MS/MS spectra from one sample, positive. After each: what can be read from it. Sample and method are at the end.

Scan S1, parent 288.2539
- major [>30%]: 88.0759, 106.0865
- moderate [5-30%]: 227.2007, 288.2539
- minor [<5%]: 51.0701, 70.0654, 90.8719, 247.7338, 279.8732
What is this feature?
[M+H]+ of C16H33NO3: Lauryl diethanolamide, CCCCCCCCCCCC(=O)N(CCO)CCO, or an isomer much like it. Class: Fatty Acyls.
Ranked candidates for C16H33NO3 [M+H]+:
- Lauryl diethanolamide, CCCCCCCCCCCC(=O)N(CCO)CCO 0.16
- none of these 0.84

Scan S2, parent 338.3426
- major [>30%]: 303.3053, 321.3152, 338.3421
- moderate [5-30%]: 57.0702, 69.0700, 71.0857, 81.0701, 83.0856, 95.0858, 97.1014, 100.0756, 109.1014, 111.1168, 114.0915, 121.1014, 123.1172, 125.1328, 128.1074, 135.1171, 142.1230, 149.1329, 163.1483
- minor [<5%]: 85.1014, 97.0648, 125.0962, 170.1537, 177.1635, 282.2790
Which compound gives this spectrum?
[M+H]+ of FA 22:1 amide, C22H43NO; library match, given at the level the spectrum supports.

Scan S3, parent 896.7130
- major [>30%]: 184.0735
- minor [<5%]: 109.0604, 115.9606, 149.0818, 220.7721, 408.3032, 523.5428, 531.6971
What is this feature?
PC 44:3, C52H98NO8P, [M+H]+; phosphatidylcholine by its class-specific fragments.

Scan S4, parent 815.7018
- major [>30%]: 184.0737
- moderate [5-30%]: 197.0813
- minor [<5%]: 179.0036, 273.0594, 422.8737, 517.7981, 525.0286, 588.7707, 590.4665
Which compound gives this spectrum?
Lipid: SM 42:1;O2 (C47H95N2O6P, [M+H]+). Sum composition; the individual chains are not resolved.

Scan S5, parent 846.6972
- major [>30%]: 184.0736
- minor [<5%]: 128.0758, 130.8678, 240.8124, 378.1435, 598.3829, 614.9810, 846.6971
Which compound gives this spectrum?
PC 40:0, C48H96NO8P, [M+H]+; phosphatidylcholine by its class-specific fragments. Only the total of carbons and double bonds is known.

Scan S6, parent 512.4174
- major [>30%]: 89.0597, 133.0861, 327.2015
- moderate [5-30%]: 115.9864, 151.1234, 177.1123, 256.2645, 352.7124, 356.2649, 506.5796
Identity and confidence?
Likely formula C26H54O8 ([M+NH4]+, ion C26H58NO8+). Class: Organooxygen compounds.
Ranked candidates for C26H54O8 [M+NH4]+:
- Dodecylheptaglycol, CCCCCCCCCCCCOCCOCCOCCOCCOCCOCCOCCO 0.30
- CCCCCCCCCCC(C)OCCOCCOCCOCCOCCOCCOCCO (in silico) 0.05
- none of these 0.65

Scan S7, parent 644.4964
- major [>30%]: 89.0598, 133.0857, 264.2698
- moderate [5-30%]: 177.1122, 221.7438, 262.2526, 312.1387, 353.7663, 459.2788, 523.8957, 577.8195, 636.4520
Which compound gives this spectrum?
The ion is C32H70NO11+. Class: Organooxygen compounds.

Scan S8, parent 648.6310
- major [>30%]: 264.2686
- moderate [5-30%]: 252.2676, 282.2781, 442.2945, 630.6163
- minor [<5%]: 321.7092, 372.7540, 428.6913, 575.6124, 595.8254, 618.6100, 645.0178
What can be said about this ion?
Lipid: Cer 18:1;O2/24:1 (C42H81NO3, [M+H]+).

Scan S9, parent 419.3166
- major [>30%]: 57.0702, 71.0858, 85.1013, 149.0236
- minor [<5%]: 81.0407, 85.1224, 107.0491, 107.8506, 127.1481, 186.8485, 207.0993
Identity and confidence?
Formula C26H42O4 ([M+H]+), rings plus double bonds: 6. No structure assigned.

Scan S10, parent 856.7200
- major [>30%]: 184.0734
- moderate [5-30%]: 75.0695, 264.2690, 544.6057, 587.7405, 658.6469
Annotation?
[M+H]+ of PC O-42:2, C50H98NO7P (rule-based lipid annotation).

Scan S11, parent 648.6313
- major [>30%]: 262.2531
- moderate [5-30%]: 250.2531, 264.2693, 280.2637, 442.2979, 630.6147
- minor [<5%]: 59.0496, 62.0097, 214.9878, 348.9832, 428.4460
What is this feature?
Likely formula C42H81NO3 ([M+H]+, ion C42H82NO3+).

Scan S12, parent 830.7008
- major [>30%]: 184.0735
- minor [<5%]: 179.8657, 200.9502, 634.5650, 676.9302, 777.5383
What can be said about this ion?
Level 3: PC O-40:1 | C48H96NO7P | [M+H]+.

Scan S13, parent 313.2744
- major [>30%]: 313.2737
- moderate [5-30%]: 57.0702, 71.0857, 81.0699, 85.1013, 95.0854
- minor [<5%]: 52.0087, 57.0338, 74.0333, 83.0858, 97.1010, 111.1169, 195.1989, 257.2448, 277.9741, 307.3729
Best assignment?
The ion is C19H37O3+. Class: Glycerolipids.

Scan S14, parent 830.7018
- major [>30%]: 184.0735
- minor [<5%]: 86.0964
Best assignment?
Lipid PC O-40:1 (C48H96NO7P, [M+H]+); chains and positions are not fixed.

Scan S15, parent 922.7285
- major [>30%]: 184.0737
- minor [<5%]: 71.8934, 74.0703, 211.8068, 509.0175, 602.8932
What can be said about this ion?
[M+H]+ of PC 46:4, C54H100NO8P (rule-based lipid annotation).

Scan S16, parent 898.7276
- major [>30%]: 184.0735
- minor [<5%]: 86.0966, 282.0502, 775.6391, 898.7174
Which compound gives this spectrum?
Likely formula C52H100NO8P ([M+H]+, ion C52H101NO8P+).

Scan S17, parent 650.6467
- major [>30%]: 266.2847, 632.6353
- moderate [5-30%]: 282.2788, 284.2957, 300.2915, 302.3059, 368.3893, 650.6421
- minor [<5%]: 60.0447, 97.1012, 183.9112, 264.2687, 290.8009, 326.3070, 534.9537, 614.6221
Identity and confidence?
The ion is C42H84NO3+.

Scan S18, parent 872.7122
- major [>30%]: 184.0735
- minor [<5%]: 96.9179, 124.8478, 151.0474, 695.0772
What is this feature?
[M+H]+ of PC 42:1, C50H98NO8P (rule-based lipid annotation).

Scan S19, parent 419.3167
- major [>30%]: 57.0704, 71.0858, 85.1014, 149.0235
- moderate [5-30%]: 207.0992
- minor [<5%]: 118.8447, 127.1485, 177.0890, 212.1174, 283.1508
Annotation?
Level 4: C26H42O4 | [M+H]+.

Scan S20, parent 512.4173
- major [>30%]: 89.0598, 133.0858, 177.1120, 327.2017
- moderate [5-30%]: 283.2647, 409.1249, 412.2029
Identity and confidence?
Likely formula C26H54O8 ([M+NH4]+, ion C26H58NO8+). Class: Organooxygen compounds.
Ranked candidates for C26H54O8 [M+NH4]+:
- Dodecylheptaglycol, CCCCCCCCCCCCOCCOCCOCCOCCOCCOCCOCCO 0.30
- CCCCCCCCCCC(C)OCCOCCOCCOCCOCCOCCOCCO (in silico) 0.05
- none of these 0.65

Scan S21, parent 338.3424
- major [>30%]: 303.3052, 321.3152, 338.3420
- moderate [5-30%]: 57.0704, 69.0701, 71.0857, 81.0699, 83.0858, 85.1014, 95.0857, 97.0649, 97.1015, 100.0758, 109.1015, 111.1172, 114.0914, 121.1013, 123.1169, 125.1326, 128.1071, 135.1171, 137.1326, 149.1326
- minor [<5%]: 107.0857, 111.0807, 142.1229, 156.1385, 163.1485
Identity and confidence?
Lipid FA 22:1 amide (C22H43NO, [M+H]+), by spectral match. Belongs to fatty acid amide.

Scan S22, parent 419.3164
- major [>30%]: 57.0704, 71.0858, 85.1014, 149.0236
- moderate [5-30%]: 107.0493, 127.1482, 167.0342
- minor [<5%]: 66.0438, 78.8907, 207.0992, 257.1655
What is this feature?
Formula only (level 4): ion C26H43O4+; adduct uncertain.

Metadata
Species: Homo sapiens
MS platform: Thermo Q Exactive Orbitrap
Study design: Lipidomics of prostate cancer 22Rv1 cells comparing control with two CRISPR knockouts of THEM6, a gene linked to treatment resistance and lipid homeostasis. Each cell line was extracted in three biological replicates with three technical injections each.
Genotype: THEM6 knockout 1 (CRISPR)
Extract: butanol-methanol 1:1
Strain: 22Rv1
Material: prostate cancer cells
Run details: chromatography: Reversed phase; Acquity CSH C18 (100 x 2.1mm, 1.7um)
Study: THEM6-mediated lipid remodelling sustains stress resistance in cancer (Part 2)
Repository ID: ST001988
